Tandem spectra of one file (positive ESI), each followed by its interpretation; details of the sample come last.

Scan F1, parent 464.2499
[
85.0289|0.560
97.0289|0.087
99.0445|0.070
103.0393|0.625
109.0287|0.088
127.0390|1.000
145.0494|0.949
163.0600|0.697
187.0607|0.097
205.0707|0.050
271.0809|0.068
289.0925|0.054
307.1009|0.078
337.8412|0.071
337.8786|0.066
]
Likely formula C21H34O10 ([M+NH4]+, ion C21H38NO10+). (p = 0.98). Retention 5.9 min.
Fragment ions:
  289.0925 C12H17O8+
  205.0707 C8H13O6+
  187.0607 C8H11O5+
  163.0600 C6H11O5+
  145.0494 C6H9O4+
  127.0390 C6H7O3+
  109.0287 C6H5O2+
  103.0393 C4H7O3+
  99.0445 C5H7O2+
  97.0289 C5H5O2+
  85.0289 C4H5O2+

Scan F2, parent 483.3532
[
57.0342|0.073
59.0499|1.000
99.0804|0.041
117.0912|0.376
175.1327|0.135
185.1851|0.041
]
[M+H]+ of PPG (8) (C24H50O9); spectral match. CC(O)COC(C)COC(C)COC(C)COC(C)COC(C)COC(C)COC(C)CO A positional isomer or stereoisomer could give the same spectrum. Retention 6.6 min.
Fragment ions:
  175.1327 C9H19O3+
  117.0912 C6H13O2+
  99.0804 C6H11O+
  59.0499 C3H7O+
  57.0342 C3H5O+

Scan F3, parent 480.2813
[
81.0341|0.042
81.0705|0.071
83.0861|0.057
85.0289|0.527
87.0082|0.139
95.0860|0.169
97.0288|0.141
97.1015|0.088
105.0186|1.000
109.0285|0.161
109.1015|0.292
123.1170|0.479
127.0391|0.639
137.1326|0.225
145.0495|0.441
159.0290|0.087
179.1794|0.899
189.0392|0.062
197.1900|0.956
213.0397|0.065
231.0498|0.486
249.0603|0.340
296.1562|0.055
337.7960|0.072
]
Likely formula C22H38O10 ([M+NH4]+, ion C22H42NO10+). (p = 0.99). Retention 5.0 min.
Fragment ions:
  249.0603 C9H13O8+
  231.0498 C9H11O7+
  213.0397 C9H9O6+
  197.1900 C13H25O+
  189.0392 C7H9O6+
  179.1794 C13H23+
  159.0290 C6H7O5+
  145.0495 C6H9O4+
  137.1326 C10H17+
  127.0391 C6H7O3+
  123.1170 C9H15+
  109.1015 C8H13+
  109.0285 C6H5O2+
  105.0186 C3H5O4+
  97.1015 C7H13+
  97.0288 C5H5O2+
  95.0860 C7H11+
  87.0082 C3H3O3+
  85.0289 C4H5O2+
  83.0861 C6H11+
  81.0705 C6H9+
  81.0341 C5H5O+

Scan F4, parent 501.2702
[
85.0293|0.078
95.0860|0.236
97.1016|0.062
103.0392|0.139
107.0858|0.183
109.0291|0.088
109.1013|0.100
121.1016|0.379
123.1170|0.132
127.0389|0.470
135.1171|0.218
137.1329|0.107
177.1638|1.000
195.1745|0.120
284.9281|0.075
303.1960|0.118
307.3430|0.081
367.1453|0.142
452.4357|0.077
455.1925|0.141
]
The ion is C25H41O10+. (p = 0.99). Retention 5.2 min.
Fragment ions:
  303.1960 C19H27O3+
  195.1745 C13H23O+
  177.1638 C13H21+
  137.1329 C10H17+
  135.1171 C10H15+
  127.0389 C6H7O3+
  123.1170 C9H15+
  121.1016 C9H13+
  109.1013 C8H13+
  109.0291 C6H5O2+
  107.0858 C8H11+
  103.0392 C4H7O3+
  97.1016 C7H13+
  95.0860 C7H11+
  85.0293 C4H5O2+

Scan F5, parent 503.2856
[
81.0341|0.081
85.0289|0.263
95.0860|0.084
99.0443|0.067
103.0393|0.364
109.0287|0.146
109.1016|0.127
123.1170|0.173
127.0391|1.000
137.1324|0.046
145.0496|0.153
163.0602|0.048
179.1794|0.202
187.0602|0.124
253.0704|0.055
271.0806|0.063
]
The ion is C25H43O10+. Likely class: Saccharolipids. (p = 0.97). Retention 5.0 min.
Fragment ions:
  271.0806 C12H15O7+
  253.0704 C12H13O6+
  187.0602 C8H11O5+
  179.1794 C13H23+
  163.0602 C6H11O5+
  145.0496 C6H9O4+
  137.1324 C10H17+
  127.0391 C6H7O3+
  123.1170 C9H15+
  109.1016 C8H13+
  109.0287 C6H5O2+
  103.0393 C4H7O3+
  99.0443 C5H7O2+
  95.0860 C7H11+
  85.0289 C4H5O2+
  81.0341 C5H5O+

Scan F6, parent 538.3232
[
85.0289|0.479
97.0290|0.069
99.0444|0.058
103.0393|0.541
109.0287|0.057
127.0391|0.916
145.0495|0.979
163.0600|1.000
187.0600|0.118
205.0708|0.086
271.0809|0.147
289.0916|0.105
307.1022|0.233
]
Likely formula C25H44O11 ([M+NH4]+, ion C25H48NO11+). (p = 0.99). Retention 5.0 min.
Fragment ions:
  307.1022 C12H19O9+
  289.0916 C12H17O8+
  271.0809 C12H15O7+
  205.0708 C8H13O6+
  187.0600 C8H11O5+
  163.0600 C6H11O5+
  145.0495 C6H9O4+
  127.0391 C6H7O3+
  109.0287 C6H5O2+
  103.0393 C4H7O3+
  99.0444 C5H7O2+
  97.0290 C5H5O2+
  85.0289 C4H5O2+

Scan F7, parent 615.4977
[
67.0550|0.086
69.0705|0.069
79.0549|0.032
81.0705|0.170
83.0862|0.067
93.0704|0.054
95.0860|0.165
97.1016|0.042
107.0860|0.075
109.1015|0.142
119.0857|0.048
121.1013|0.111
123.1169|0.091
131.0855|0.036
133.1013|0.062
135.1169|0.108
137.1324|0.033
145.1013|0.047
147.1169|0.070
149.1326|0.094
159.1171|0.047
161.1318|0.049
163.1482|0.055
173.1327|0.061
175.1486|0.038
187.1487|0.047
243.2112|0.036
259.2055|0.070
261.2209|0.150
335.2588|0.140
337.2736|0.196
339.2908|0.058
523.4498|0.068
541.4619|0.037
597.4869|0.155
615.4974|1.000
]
Likely formula C39H66O5 ([M+H]+, ion C39H67O5+). Likely class: Glycerolipids. (p = 0.96). Retention 7.6 min.
Fragment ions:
  615.4974 C39H67O5+ (precursor)
  597.4869 C39H65O4+
  541.4619 C36H61O3+
  523.4498 C36H59O2+
  339.2908 C21H39O3+
  337.2736 C21H37O3+
  335.2588 C21H35O3+
  261.2209 C18H29O+
  259.2055 C18H27O+
  243.2112 C18H27+
  187.1487 C14H19+
  175.1486 C13H19+
  173.1327 C13H17+
  163.1482 C12H19+
  161.1318 C12H17+
  159.1171 C12H15+
  149.1326 C11H17+
  147.1169 C11H15+
  145.1013 C11H13+
  137.1324 C10H17+
  135.1169 C10H15+
  133.1013 C10H13+
  131.0855 C10H11+
  123.1169 C9H15+
  121.1013 C9H13+
  119.0857 C9H11+
  109.1015 C8H13+
  107.0860 C8H11+
  97.1016 C7H13+
  95.0860 C7H11+
  93.0704 C7H9+
  83.0862 C6H11+
  81.0705 C6H9+
  79.0549 C6H7+
  69.0705 C5H9+
  67.0550 C5H7+

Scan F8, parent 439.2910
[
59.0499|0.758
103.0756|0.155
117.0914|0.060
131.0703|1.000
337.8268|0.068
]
Likely formula C21H42O9 ([M+H]+, ion C21H43O9+). (p = 0.98). Retention 6.3 min.
Fragment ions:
  131.0703 C6H11O3+
  117.0914 C6H13O2+
  103.0756 C5H11O2+
  59.0499 C3H7O+
Ranked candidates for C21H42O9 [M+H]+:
  CC(O)COC(C)COC(C)COC(C)COC(C)COC(C)COC(C)C(=O)O (in silico) (17%)
  CC(O)COC(C)COC(C)COC(C)COC(C)COC(C)COCCC(=O)O (8%)
  something else (75%)

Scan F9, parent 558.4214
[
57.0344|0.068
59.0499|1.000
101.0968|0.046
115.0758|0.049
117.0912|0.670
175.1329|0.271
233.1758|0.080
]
PPG (9), CC(O)COC(C)COC(C)COC(C)COC(C)COC(C)COC(C)COC(C)COC(C)CO; C27H56O10, [M+NH4]+. No standard was run. (p = 0.96). Retention 7.1 min.
Fragment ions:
  233.1758 C12H25O4+
  175.1329 C9H19O3+
  117.0912 C6H13O2+
  115.0758 C6H11O2+
  101.0968 C6H13O+
  59.0499 C3H7O+
  57.0344 C3H5O+
Ranked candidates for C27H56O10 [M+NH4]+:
  PPG (9), CC(O)COC(C)COC(C)COC(C)COC(C)COC(C)COC(C)COC(C)COC(C)CO (96%)
  something else (4%)

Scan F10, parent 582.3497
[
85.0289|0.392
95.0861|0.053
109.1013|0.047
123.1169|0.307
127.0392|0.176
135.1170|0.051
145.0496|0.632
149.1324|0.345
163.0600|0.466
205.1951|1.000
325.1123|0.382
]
Likely formula C27H48O12 ([M+NH4]+, ion C27H52NO12+). Likely class: Prenol lipids. (p = 1.00). Retention 5.2 min.
Fragment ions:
  325.1123 C12H21O10+
  205.1951 C15H25+
  163.0600 C6H11O5+
  149.1324 C11H17+
  145.0496 C6H9O4+
  135.1170 C10H15+
  127.0392 C6H7O3+
  123.1169 C9H15+
  109.1013 C8H13+
  95.0861 C7H11+
  85.0289 C4H5O2+
Ranked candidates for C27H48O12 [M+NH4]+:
  Dendronobiloside a, CC(C)C1CCC2(C)C(COC3OC(CO)C(O)C(O)C3O)CCC2C1COC1OC(CO)C(O)C(O)C1O (39%)
  something else (61%)

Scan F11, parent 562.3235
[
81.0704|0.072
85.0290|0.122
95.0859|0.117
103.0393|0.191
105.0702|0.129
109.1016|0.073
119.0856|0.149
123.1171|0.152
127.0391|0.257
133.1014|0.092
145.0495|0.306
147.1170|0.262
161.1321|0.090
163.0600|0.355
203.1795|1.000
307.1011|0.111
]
Likely formula C27H44O11 ([M+NH4]+, ion C27H48NO11+). (p = 0.97). Retention 5.1 min.
Fragment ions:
  203.1795 C15H23+
  163.0600 C6H11O5+
  161.1321 C12H17+
  147.1170 C11H15+
  145.0495 C6H9O4+
  133.1014 C10H13+
  127.0391 C6H7O3+
  123.1171 C9H15+
  119.0856 C9H11+
  109.1016 C8H13+
  105.0702 C8H9+
  103.0393 C4H7O3+
  95.0859 C7H11+
  85.0290 C4H5O2+
  81.0704 C6H9+

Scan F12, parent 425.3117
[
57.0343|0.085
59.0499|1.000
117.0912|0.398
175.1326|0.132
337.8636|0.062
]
[M+H]+, C21H44O8, CC(O)COC(C)COC(C)COC(C)COC(C)COC(C)COC(C)CO, PPG (7) [level 2] Stereochemistry is not determined. (Organic oxygen compounds > Organooxygen compounds). Retention 6.1 min.
Fragment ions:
  175.1326 C9H19O3+
  117.0912 C6H13O2+
  59.0499 C3H7O+
  57.0343 C3H5O+

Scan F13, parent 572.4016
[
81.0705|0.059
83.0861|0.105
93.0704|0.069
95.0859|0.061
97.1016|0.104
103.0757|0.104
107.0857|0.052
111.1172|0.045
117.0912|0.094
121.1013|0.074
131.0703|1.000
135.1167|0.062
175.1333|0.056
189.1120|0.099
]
Likely formula C27H54O11 ([M+NH4]+, ion C27H58NO11+). (p = 0.95). Retention 7.2 min.
Fragment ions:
  189.1120 C9H17O4+
  175.1333 C9H19O3+
  135.1167 C10H15+
  131.0703 C6H11O3+
  121.1013 C9H13+
  117.0912 C6H13O2+
  111.1172 C8H15+
  107.0857 C8H11+
  103.0757 C5H11O2+
  97.1016 C7H13+
  95.0859 C7H11+
  93.0704 C7H9+
  83.0861 C6H11+
  81.0705 C6H9+
Ranked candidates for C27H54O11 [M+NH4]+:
  CC(O)COC(C)COC(C)COC(C)COC(C)COC(C)COC(C)COC(C)COC(C)C(=O)O (in silico) (12%)
  CC(O)COC(C)COC(C)COC(C)COC(C)COC(C)COC(C)COC(C)COCCC(=O)O (5%)
  CC(O)COC(C)COC(C)COC(C)C(=O)OC(C)COC(C)COC(C)COC(C)COC(C)CO (5%)
  something else (78%)

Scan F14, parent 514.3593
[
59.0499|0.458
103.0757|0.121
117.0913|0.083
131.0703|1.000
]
Likely formula C24H48O10 ([M+NH4]+, ion C24H52NO10+). (p = 0.98). Retention 6.7 min.
Fragment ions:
  131.0703 C6H11O3+
  117.0913 C6H13O2+
  103.0757 C5H11O2+
  59.0499 C3H7O+
Ranked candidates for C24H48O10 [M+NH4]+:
  CC(O)COC(C)COC(C)COC(C)COC(C)COC(C)COC(C)COC(C)C(=O)O (in silico) (16%)
  CC(O)COC(C)COC(C)COC(C)C(=O)OC(C)COC(C)COC(C)COC(C)CO (8%)
  CC(O)COC(C)COC(C)COC(C)COC(C)COC(C)COC(C)COCCC(=O)O (4%)
  something else (72%)

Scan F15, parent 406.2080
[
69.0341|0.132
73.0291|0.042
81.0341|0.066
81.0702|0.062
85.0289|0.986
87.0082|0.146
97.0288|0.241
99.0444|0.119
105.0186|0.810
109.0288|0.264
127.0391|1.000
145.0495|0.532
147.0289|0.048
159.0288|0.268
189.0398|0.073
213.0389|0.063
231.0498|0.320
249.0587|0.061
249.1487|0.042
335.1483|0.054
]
Likely formula C18H28O9 ([M+NH4]+, ion C18H32NO9+). (p = 1.00). Retention 6.0 min.
Fragment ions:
  335.1483 C18H23O6+
  249.1487 C15H21O3+
  231.0498 C9H11O7+
  213.0389 C9H9O6+
  189.0398 C7H9O6+
  159.0288 C6H7O5+
  147.0289 C5H7O5+
  145.0495 C6H9O4+
  127.0391 C6H7O3+
  109.0288 C6H5O2+
  105.0186 C3H5O4+
  99.0444 C5H7O2+
  97.0288 C5H5O2+
  87.0082 C3H3O3+
  85.0289 C4H5O2+
  81.0702 C6H9+
  81.0341 C5H5O+
  73.0291 C3H5O2+
  69.0341 C4H5O+

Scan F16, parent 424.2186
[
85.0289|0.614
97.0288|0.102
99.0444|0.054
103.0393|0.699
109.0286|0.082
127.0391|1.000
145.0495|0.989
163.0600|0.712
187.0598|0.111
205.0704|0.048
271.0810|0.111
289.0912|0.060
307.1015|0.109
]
Likely formula C18H30O10 ([M+NH4]+, ion C18H34NO10+). Likely class: Saccharolipids. (p = 0.99). Retention 5.0 min.
Fragment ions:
  307.1015 C12H19O9+
  205.0704 C8H13O6+
  187.0598 C8H11O5+
  163.0600 C6H11O5+
  145.0495 C6H9O4+
  127.0391 C6H7O3+
  109.0286 C6H5O2+
  103.0393 C4H7O3+
  99.0444 C5H7O2+
  97.0288 C5H5O2+
  85.0289 C4H5O2+
Ranked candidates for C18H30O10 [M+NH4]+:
  CCC=CCCOC1OC(COC(=O)CC(C)(O)CC(=O)O)C(O)C(O)C1O (in silico) (16%)
  something else (84%)

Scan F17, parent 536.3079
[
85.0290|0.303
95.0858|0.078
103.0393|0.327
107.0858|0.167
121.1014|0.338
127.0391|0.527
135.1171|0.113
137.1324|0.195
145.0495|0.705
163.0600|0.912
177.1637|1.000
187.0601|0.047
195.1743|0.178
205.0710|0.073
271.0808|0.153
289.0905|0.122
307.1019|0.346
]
Likely formula C25H42O11 ([M+NH4]+, ion C25H46NO11+). (p = 0.99). Retention 4.9 min.
Fragment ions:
  307.1019 C12H19O9+
  271.0808 C12H15O7+
  205.0710 C8H13O6+
  195.1743 C13H23O+
  187.0601 C8H11O5+
  177.1637 C13H21+
  163.0600 C6H11O5+
  145.0495 C6H9O4+
  137.1324 C10H17+
  135.1171 C10H15+
  127.0391 C6H7O3+
  121.1014 C9H13+
  107.0858 C8H11+
  103.0393 C4H7O3+
  95.0858 C7H11+
  85.0290 C4H5O2+

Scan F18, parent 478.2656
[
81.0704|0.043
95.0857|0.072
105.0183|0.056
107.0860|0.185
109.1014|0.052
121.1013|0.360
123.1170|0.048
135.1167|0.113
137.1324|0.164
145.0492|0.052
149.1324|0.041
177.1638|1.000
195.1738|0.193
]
Likely formula C22H36O10 ([M+NH4]+, ion C22H40NO10+). (p = 0.95). Retention 4.9 min.
Fragment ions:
  195.1738 C13H23O+
  177.1638 C13H21+
  149.1324 C11H17+
  145.0492 C6H9O4+
  137.1324 C10H17+
  135.1167 C10H15+
  123.1170 C9H15+
  121.1013 C9H13+
  109.1014 C8H13+
  107.0860 C8H11+
  105.0183 C3H5O4+
  95.0857 C7H11+
  81.0704 C6H9+

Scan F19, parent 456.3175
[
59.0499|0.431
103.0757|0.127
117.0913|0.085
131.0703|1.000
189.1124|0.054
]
Likely formula C21H42O9 ([M+NH4]+, ion C21H46NO9+). Likely class: Organooxygen compounds. (p = 0.99). Retention 6.3 min.
Fragment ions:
  189.1124 C9H17O4+
  131.0703 C6H11O3+
  117.0913 C6H13O2+
  103.0757 C5H11O2+
  59.0499 C3H7O+
Ranked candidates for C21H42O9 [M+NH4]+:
  CC(O)COC(C)COC(C)COC(C)COC(C)COC(C)COC(C)C(=O)O (in silico) (15%)
  CC(O)COC(C)COC(C)COC(C)COC(C)COC(C)COCCC(=O)O (5%)
  something else (80%)

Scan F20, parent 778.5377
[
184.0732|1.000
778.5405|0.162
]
PC 36:6, C44H76NO8P, [M+H]+; phosphatidylcholine by its class-specific fragments. Sum composition; the individual chains are not resolved. Retention 8.4 min.
Fragment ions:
  778.5405 C44H77NO8P+ (precursor)
  184.0732 C5H15NO4P+

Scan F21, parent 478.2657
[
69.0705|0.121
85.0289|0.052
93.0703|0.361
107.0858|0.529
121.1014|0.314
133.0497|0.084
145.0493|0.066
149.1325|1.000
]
Likely formula C22H36O10 ([M+NH4]+, ion C22H40NO10+). (p = 0.96). Retention 5.3 min.
Fragment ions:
  149.1325 C11H17+
  145.0493 C6H9O4+
  133.0497 C5H9O4+
  121.1014 C9H13+
  107.0858 C8H11+
  93.0703 C7H9+
  85.0289 C4H5O2+
  69.0705 C5H9+

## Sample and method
Organism or sample type: Aucuba japonica
MS platform: Orbitrap Fusion
Sample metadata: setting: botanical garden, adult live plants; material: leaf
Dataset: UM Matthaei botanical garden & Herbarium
Tags: Plant peptides
